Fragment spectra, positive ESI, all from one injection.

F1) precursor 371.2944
VS > 50 %:
81.070 [C6H9+] 95.086 [C7H11+] 107.086 [C8H11+] 109.101 [C8H13+] 121.101 [C9H13+] 135.117 [C10H15+] 147.117 [C11H15+] 371.295 [C25H39O2+ precursor]
S 15–50 %:
93.070 [C7H9+] 119.086 [C9H11+] 133.101 [C10H13+] 149.133 [C11H17+] 159.117 [C12H15+] 161.133 [C12H17+] 203.179 [C15H23+] 264.268 325.289 [C24H37+] 331.225
Which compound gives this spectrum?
Ion formula C25H39O2+; adduct and structure open. Likely class: Prenol lipids. Retention time: 5.5 min.

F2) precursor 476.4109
VS > 50 %:
69.070 [C5H9+] 81.070 [C6H9+] 95.086 [C7H11+] 107.086 [C8H11+] 109.101 [C8H13+] 121.101 [C9H13+] 135.117 [C10H15+]
S 15–50 %:
93.070 [C7H9+] 105.070 [C8H9+] 119.086 [C9H11+] 123.117 [C9H15+] 133.101 [C10H13+] 145.101 [C11H13+] 147.117 [C11H15+] 149.133 [C11H17+] 159.117 [C12H15+] 161.133 [C12H17+] 175.148 [C13H19+]
Annotation?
Likely formula C30H50O3 ([M+NH4]+, ion C30H54NO3+). Likely class: Prenol lipids. Retention time: 5.6 min.

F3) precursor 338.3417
VS > 50 %:
69.070 [C5H9+] 81.070 [C6H9+] 83.086 [C6H11+] 95.086 [C7H11+] 97.101 [C7H13+] 109.101 [C8H13+] 338.342 [C22H44NO+ precursor]
S 15–50 %:
55.055 [C4H7+] 57.070 [C4H9+] 71.086 [C5H11+] 85.101 [C6H13+] 107.086 [C8H11+] 111.117 [C8H15+] 121.101 [C9H13+] 135.117 [C10H15+] 149.133 [C11H17+] 303.304 [C22H39+] 321.315 [C22H41O+]
Identity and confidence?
Ion formula C22H44NO+; adduct and structure open. Likely class: Fatty Acyls. Retention time: 5.6 min.

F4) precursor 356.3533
VS > 50 %:
338.342 [C22H44NO+]
S 15–50 %:
57.070 [C4H9+] 69.070 [C5H9+] 71.086 [C5H11+] 81.070 [C6H9+] 83.086 [C6H11+] 95.086 [C7H11+] 97.101 [C7H13+] 107.086 [C8H11+] 109.101 [C8H13+] 111.117 [C8H15+] 121.101 [C9H13+] 123.117 [C9H15+] 135.117 [C10H15+] 149.133 [C11H17+] 303.304 [C22H39+] 321.315 [C22H41O+] 339.345
What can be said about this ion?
Likely formula C22H45NO2 ([M+H]+, ion C22H46NO2+). Retention time: 5.6 min.

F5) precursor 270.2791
VS > 50 %:
270.279 [C17H36NO+ precursor]
M 4–15 %:
228.233 [C14H30NO+]
W ≤ 4 %:
57.070 [C4H9+] 58.029 [C2H4NO+] 69.070 [C5H9+] 71.086 [C5H11+] 81.070 [C6H9+] 95.086 [C7H11+] 102.091 [C5H12NO+] 109.101 [C8H13+] 116.107 [C6H14NO+] 123.117 [C9H15+] 133.102 135.117 [C10H15+] 158.154 [C9H20NO+] 161.133 175.148 229.236
Identity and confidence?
Likely formula C17H35NO ([M+H]+, ion C17H36NO+). Retention time: 5.7 min.

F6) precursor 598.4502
VS > 50 %:
73.029 [C3H5O2+] 89.060 [C4H9O2+]
S 15–50 %:
57.070 [C4H9+] 59.050 [C3H7O+] 71.086 [C5H11+] 85.101 [C6H13+] 133.086 [C6H13O3+]
M 4–15 %:
69.070 [C5H9+] 73.065 [C4H9O+] 83.086 [C6H11+] 87.044 [C4H7O2+] 117.091 [C6H13O2+] 131.034 [C5H7O4+] 177.112 [C8H17O4+] 180.102 [C10H14NO2+]
W ≤ 4 %:
81.070 173.133 447.347
Annotation?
Likely formula C30H60O10 ([M+NH4]+, ion C30H64NO10+). Likely class: Carboxylic acids and derivatives. Retention time: 5.7 min.
Structure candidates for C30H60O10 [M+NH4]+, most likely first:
CCCCCCCCCCCCCOCCOCCOCCOCCOCCOCCOCCOCCOC=O (in silico) (0.18)
CCCCCCCCCCCCCOCCOCCOCCOCCOCCOCCOCCOCCC(=O)O (0.04)
not listed (0.78)

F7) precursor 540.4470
VS > 50 %:
89.060 133.086
S 15–50 %:
57.070 [C4H9+] 71.086 [C5H11+] 72.081 85.101 [C6H13+] 104.107 177.113 203.176
M 4–15 %:
59.050 [C3H7O+] 73.029 [C3H5O2+] 73.065 [C4H9O+] 81.070 [C6H9+] 87.044 [C4H7O2+] 93.070 [C7H9+] 109.101 [C8H13+] 185.165 327.201 [C14H31O8+]
What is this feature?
Ion formula C28H62NO8+; adduct and structure open. Retention time: 5.7 min.

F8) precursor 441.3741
VS > 50 %:
69.070 [C5H9+] 81.070 [C6H9+] 95.086 [C7H11+] 107.086 [C8H11+] 109.101 [C8H13+] 121.101 [C9H13+] 123.117 [C9H15+] 135.117 [C10H15+] 149.133 [C11H17+]
S 15–50 %:
93.070 [C7H9+] 105.070 [C8H9+] 119.086 [C9H11+] 125.096 [C8H13O+] 133.101 [C10H13+] 147.117 [C11H15+] 159.117 [C12H15+] 165.091 [C10H13O2+] 175.148 [C13H19+]
Which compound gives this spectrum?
Ion formula C30H49O2+; adduct and structure open. Likely class: Prenol lipids. Retention time: 5.7 min.

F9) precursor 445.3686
VS > 50 %:
165.091 [C10H13O2+]
S 15–50 %:
69.070 [C5H9+] 83.086 [C6H11+]
M 4–15 %:
57.070 [C4H9+] 71.086 [C5H11+] 81.070 [C6H9+] 95.086 [C7H11+] 97.101 [C7H13+] 109.101 [C8H13+] 111.117 [C8H15+] 149.096 [C10H13O+] 163.112 [C11H15O+] 166.095 177.091 [C11H13O2+] 191.107 [C12H15O2+] 205.122 [C13H17O2+] 231.138 [C15H19O2+] 427.358 [C29H47O2+]
Identity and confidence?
Ion formula C29H49O3+; adduct and structure open. Likely class: Prenol lipids. Retention time: 5.8 min.

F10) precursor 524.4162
VS > 50 %:
73.029 [C3H5O2+] 89.060 133.086
S 15–50 %:
57.070 [C4H9+] 71.086 [C5H11+] 85.101 [C6H13+] 177.112 283.175 [C12H27O7+]
M 4–15 %:
197.081 [C10H13O4+] 284.178 479.392 [C26H55O7+]
W ≤ 4 %:
81.070 87.044 97.101 109.101 117.055 480.393 524.418 [C27H58NO8+ precursor]
What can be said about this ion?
Likely formula C27H54O8 ([M+NH4]+, ion C27H58NO8+). Likely class: Carboxylic acids and derivatives. Retention time: 5.8 min.
Structure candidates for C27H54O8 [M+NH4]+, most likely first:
CCCCCCCCCCCCCCOCCOCCOCCOCCOCCOCCOC=O (in silico) (0.14)
not listed (0.86)

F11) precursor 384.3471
VS > 50 %:
338.341 [C22H44NO+]
S 15–50 %:
57.070 [C4H9+] 69.070 [C5H9+] 81.070 [C6H9+] 83.086 [C6H11+] 95.086 [C7H11+] 97.101 [C7H13+] 109.101 [C8H13+] 121.101 [C9H13+] 321.316 [C22H41O+] 339.347
M 4–15 %:
71.086 [C5H11+] 100.076 [C5H10NO+] 111.080 [C7H11O+] 111.117 [C8H15+] 128.107 [C7H14NO+] 135.117 [C10H15+] 303.305 [C22H39+]
Best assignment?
Likely formula C23H45NO3 ([M+H]+, ion C23H46NO3+). Retention time: 5.8 min.

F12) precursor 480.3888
VS > 50 %:
89.060 133.086
S 15–50 %:
57.071 [C4H9+] 71.086 [C5H11+] 73.029 [C3H5O2+] 239.148 [C10H23O6+]
M 4–15 %:
69.070 [C5H9+] 81.070 [C6H9+] 85.102 [C6H13+] 95.086 [C7H11+] 97.101 [C7H13+] 107.086 [C8H11+] 109.101 [C8H13+] 149.024 177.113 435.370 [C24H51O6+] 447.341 463.356
Best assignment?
Likely formula C25H50O7 ([M+NH4]+, ion C25H54NO7+). Likely class: Carboxylic acids and derivatives. Retention time: 5.8 min.
Structure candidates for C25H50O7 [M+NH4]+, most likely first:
CCCCCCCCCCCCCCOCCOCCOCCOCCOCCOC=O (in silico) (0.11)
CCCCCCCCCCCCCOCCOCCOCCOCCOCCOC(C)=O (0.05)
not listed (0.84)

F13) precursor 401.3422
VS > 50 %:
383.331 [C27H43O+]
S 15–50 %:
95.086 [C7H11+] 109.101 [C8H13+] 133.101 [C10H13+] 157.101 [C12H13+] 365.320 [C27H41+] 384.334 401.342 [C27H45O2+ precursor]
M 4–15 %:
57.070 [C4H9+] 69.070 [C5H9+] 81.070 [C6H9+] 83.086 [C6H11+] 97.101 [C7H13+] 105.070 [C8H9+] 121.101 [C9H13+] 135.117 [C10H15+] 163.112 [C11H15O+] 366.323
What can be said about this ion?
Likely formula C27H44O2 ([M+H]+, ion C27H45O2+). Likely class: Steroids and steroid derivatives. Retention time: 5.8 min.
Structure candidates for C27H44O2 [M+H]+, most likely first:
cholesta-5,7-dien-3beta,25-diol, CC(CCCC(C)(C)O)C1CCC2C3=CC=C4CC(O)CCC4(C)C3CCC21C (0.05)
alfacalcidol, C=C1C(=CC=C2CCCC3(C)C2CCC3C(C)CCCC(C)C)CC(O)CC1O (0.04)
CC(C)CCCC(C)C1CCC2C3=C(C(=O)CC21C)C1(C)CCC(O)CC1CC3 (0.04)
not listed (0.87)

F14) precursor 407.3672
VS > 50 %:
69.070 [C5H9+] 81.070 [C6H9+] 95.086 [C7H11+] 109.101 [C8H13+] 121.101 [C9H13+] 407.368 [C30H47+ precursor]
S 15–50 %:
83.086 [C6H11+] 107.086 [C8H11+] 119.086 [C9H11+] 123.117 [C9H15+] 135.117 [C10H15+] 137.133 [C10H17+] 147.117 [C11H15+] 149.133 [C11H17+] 159.117 [C12H15+] 161.133 [C12H17+] 173.133 [C13H17+] 175.148 [C13H19+]
Which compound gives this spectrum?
Ion formula C30H47+; adduct and structure open. Retention time: 5.8 min.

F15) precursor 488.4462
VS > 50 %:
69.070 [C5H9+] 81.070 [C6H9+] 95.086 [C7H11+] 107.086 [C8H11+] 109.101 [C8H13+] 121.101 [C9H13+]
S 15–50 %:
83.086 [C6H11+] 93.070 [C7H9+] 105.070 [C8H9+] 119.086 [C9H11+] 123.117 [C9H15+] 133.101 [C10H13+] 135.117 [C10H15+] 137.132 [C10H17+] 147.117 [C11H15+] 149.133 [C11H17+] 159.117 [C12H15+] 161.132 [C12H17+]
What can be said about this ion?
Likely formula C32H54O2 ([M+NH4]+, ion C32H58NO2+). Retention time: 5.8 min.

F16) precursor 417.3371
VS > 50 %:
399.326 [C27H43O2+] 417.337 [C27H45O3+ precursor]
S 15–50 %:
95.086 [C7H11+] 400.329
M 4–15 %:
69.070 [C5H9+] 81.070 [C6H9+] 83.086 [C6H11+] 85.065 [C5H9O+] 107.086 [C8H11+] 109.101 [C8H13+] 119.086 [C9H11+] 121.101 [C9H13+] 135.079 149.096 [C10H13O+] 163.112 [C11H15O+] 317.284 [C22H37O+] 357.315 [C25H41O+] 381.314 [C27H41O+]
What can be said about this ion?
Ion formula C27H45O3+; adduct and structure open. Retention time: 5.9 min.
Structure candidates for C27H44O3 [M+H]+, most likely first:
Calcitriol, C=C1C(=CC=C2CCCC3(C)C2CCC3C(C)CCCC(C)(C)O)CC(O)CC1O (0.07)
CC(C)CCCC(C)C1CCC2=C(C=CC(=O)CC3CCC(C)(O)O3)CCCC21C (0.06)
DHCEO, CC(C)CCCC(C)C1CCC2C3=CC(=O)C4(O)CC(O)CCC4(C)C3CCC21C (0.05)
7-keto-25-hydroxycholesterol, CC(CCCC(C)(C)O)C1CCC2C3C(=O)C=C4CC(O)CCC4(C)C3CCC12C (0.05)
not listed (0.77)

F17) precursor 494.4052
VS > 50 %:
73.029 [C3H5O2+] 89.060 133.086
S 15–50 %:
57.070 [C4H9+] 71.086 [C5H11+] 85.101 [C6H13+] 239.149 [C10H23O6+] 449.383 [C25H53O6+]
M 4–15 %:
95.086 [C7H11+] 155.010 177.112 447.349
W ≤ 4 %:
69.070 98.984 151.097 177.091 233.841 299.297
Identity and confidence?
Likely formula C26H52O7 ([M+NH4]+, ion C26H56NO7+). Likely class: Carboxylic acids and derivatives. Retention time: 5.9 min.
Structure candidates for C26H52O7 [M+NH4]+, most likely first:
CCCCCCCCCCCCCCCOCCOCCOCCOCCOCCOC=O (in silico) (0.09)
CCCCCCCCCCCCCCCC(=O)OCCOCCOCCOCCOCCO (0.05)
not listed (0.86)

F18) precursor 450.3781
VS > 50 %:
73.029 [C3H5O2+] 89.060 195.123 [C8H19O5+]
S 15–50 %:
57.070 [C4H9+] 71.086 [C5H11+] 85.101 [C6H13+] 133.086 405.357 [C23H49O5+]
M 4–15 %:
59.050 [C3H7O+] 107.070 [C4H11O3+] 177.112 196.126 223.118 [C9H19O6+] 386.350 406.364 447.349
W ≤ 4 %:
69.070 83.086
Identity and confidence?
Likely formula C24H48O6 ([M+NH4]+, ion C24H52NO6+). Retention time: 5.9 min.
Structure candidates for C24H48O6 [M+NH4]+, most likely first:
CCCCCCCCCCCCCCCOCCOCCOCCOCCOC=O (in silico) (0.20)
not listed (0.80)

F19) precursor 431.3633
VS > 50 %:
148.076 [C9H10NO+]
S 15–50 %:
119.086 [C9H11+] 165.102 [C9H13N2O+] 309.326 [C20H41N2+]
M 4–15 %:
89.060 105.034 [C7H5O+] 135.081 [C9H11O+] 147.092 [C9H11N2+] 177.091 [C11H13O2+] 414.314 431.362 [C27H47N2O2+ precursor]
W ≤ 4 %:
82.035 109.101 137.060 149.080 166.986 310.306 386.320
Best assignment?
Likely formula C27H46N2O2 ([M+H]+, ion C27H47N2O2+). Likely class: Benzene and substituted derivatives. Retention time: 5.9 min.
Structure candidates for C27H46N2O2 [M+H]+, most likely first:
CCCCCCCCCCCCCCCCCC(=O)NCCNC(=O)c1ccccc1 (in silico) (0.22)
not listed (0.78)

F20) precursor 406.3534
VS > 50 %:
73.029 [C3H5O2+]
S 15–50 %:
57.070 [C4H9+] 71.086 [C5H11+] 89.060 151.096 [C6H15O4+]
M 4–15 %:
85.102 [C6H13+] 95.086 [C7H11+] 133.086 161.082 [C7H13O4+] 179.092 [C7H15O5+]
W ≤ 4 %:
69.070 152.997 187.047 262.066 361.330
What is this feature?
Likely formula C22H44O5 ([M+NH4]+, ion C22H48NO5+). Retention time: 5.9 min.
Structure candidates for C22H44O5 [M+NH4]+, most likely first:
CCCCCCCCCCCCCCCOCCOCCOCCOC=O (in silico) (0.16)
not listed (0.84)

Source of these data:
Organism: Rattus norvegicus
MS platform: Q Exactive
Preparation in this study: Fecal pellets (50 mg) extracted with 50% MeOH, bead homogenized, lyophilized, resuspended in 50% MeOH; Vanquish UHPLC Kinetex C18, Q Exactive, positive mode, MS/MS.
Material: feces
Title: ONR RatStudy
